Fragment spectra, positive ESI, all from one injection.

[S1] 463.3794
463.3770	87	precursor
445.3664	32	C29H49O3+ loss of H2O
177.0912	14	C11H13O2+
151.0752	12	C9H11O2+
139.0754	100	C8H11O2+
137.0591	11	C8H9O2+
127.0753	25	C7H11O2+
125.0599	21	C7H9O2+
123.0803	11	C8H11O+
95.0854	10	C7H11+
Result: Ion formula C29H51O4+; adduct and structure open. It comes off at 18.9 min.

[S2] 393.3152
393.3138	100	precursor
214.1347	7	C15H18O+•
209.1324	8	C16H17+
183.1176	8	C14H15+
173.0960	11	C12H13O+
171.1164	9	C13H15+
157.1006	5	C12H13+
95.0848	6	C7H11+
Result: Best ion formula, uncertain: C28H41O+. It comes off at 19.5 min.

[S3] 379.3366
379.3350	100	precursor
197.1317	7	C15H17+
183.1175	7	C14H15+
159.1168	26	C12H15+
158.1045	6
157.1006	61	C12H13+
155.0853	7	C12H11+
97.1010	7	C7H13+
95.0857	18	C7H11+
81.0697	19	C6H9+
Result: Ion formula C28H43+; adduct and structure open. It comes off at 18.3 min.
Chance of each structure: Cc1c2c(cc3c1CCC1(C)C3CCC1C(C)CCC(C)C(C)C)CC(O)CC2 as [M+H-H2O]+, p=11%; CC(C)C(C)CCC(C)C1CCC2C3=C(CCC21C)C1(C)CCC(O)CC1=CC3O as [M+H-2H2O]+ (in silico), p=5%; other, p=84%

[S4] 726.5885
726.5856	100	precursor
724.6045	3
184.0740	3
178.1073	7	C7H16NO4+
132.1016	28	C6H14NO2+
105.1103	5
104.1069	95	C5H14NO+
86.0965	4
85.0279	3
Result: Best ion formula, uncertain: C42H80NO8+. It comes off at 22.3 min.

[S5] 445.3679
445.3666	48	precursor
307.2987	31	C21H39O+
289.2886	22	C21H37+
193.0857	20	C11H13O3+
165.0905	17	C10H13O2+
139.0752	100	C8H11O2+
97.1012	27	C7H13+
95.0857	25	C7H11+
83.0855	26	C6H11+
81.0699	23	C6H9+
Result: Ion formula C29H49O3+; adduct and structure open. It comes off at 19.5 min.

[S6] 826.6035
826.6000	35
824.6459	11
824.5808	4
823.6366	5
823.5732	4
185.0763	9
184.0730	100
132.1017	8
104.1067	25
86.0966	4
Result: Unknown. It comes off at 19.6 min.

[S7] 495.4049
478.3960	27
477.3930	100	C30H53O4+ loss of H2O
445.3669	15	C29H49O3+ loss of CH6O2
177.0905	8	C11H13O2+
139.0754	48	C8H11O2+
127.0761	10	C7H11O2+
125.0601	11	C7H9O2+
123.0796	7	C8H11O+
97.1011	7	C7H13+
95.0858	6	C7H11+
Result: C30H55O5+; most likely C30H54O5 as [M+H]+. No structure assigned. It comes off at 18.2 min.

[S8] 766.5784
766.5762	44	precursor
764.5662	8
748.5684	5
361.2742	7	C23H37O3+
321.3160	10	C22H41O+
185.0764	4
184.0736	100
132.1021	25	C6H14NO2+
104.1070	74	C5H14NO+
86.0967	8	C5H12N+
Result: Ion formula C44H81NO7P+; adduct and structure open. It comes off at 19.6 min.

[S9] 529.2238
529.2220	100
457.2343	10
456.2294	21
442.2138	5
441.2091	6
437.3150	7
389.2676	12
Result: Unknown. It comes off at 18.4 min.

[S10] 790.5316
788.6116	4
278.1824	3
277.1791	19	C17H25O3+
249.1844	4	C16H25O2+
185.0766	5
184.0729	100
137.0594	4	C8H9O2+
125.0000	3
104.1073	3
86.0962	4
Result: Best ion formula, uncertain: C45H77NO8P+. It comes off at 18.7 min.

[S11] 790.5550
790.5522	14	precursor
788.6127	5
277.1794	11	C17H25O3+
249.1852	3
185.0760	6
184.0731	100
137.0599	4
124.9999	2
104.1077	2
86.0964	4
Result: C42H81NO10P+; most likely C42H80NO10P as [M+H]+. No structure assigned. It comes off at 18.6 min.

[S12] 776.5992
776.6017	84	precursor
774.5733	16
184.0737	14
178.1067	5	C7H16NO4+
132.1017	27	C6H14NO2+
105.1098	6
104.1070	100	C5H14NO+
Result: Best ion formula, uncertain: C46H82NO8+. It comes off at 21.8 min.

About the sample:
Source: Orbicella faveolata
Instrument: impact II
Preparation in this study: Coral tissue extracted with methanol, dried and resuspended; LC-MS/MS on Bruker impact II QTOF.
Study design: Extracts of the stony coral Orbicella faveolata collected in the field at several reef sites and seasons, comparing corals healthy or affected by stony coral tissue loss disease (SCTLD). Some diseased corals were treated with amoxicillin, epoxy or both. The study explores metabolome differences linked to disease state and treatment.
Time: Winter
Material: coral tissue extract
Setting: ECA
Treatment: amoxicillin
Health: healthy (SCTLD absent)
Data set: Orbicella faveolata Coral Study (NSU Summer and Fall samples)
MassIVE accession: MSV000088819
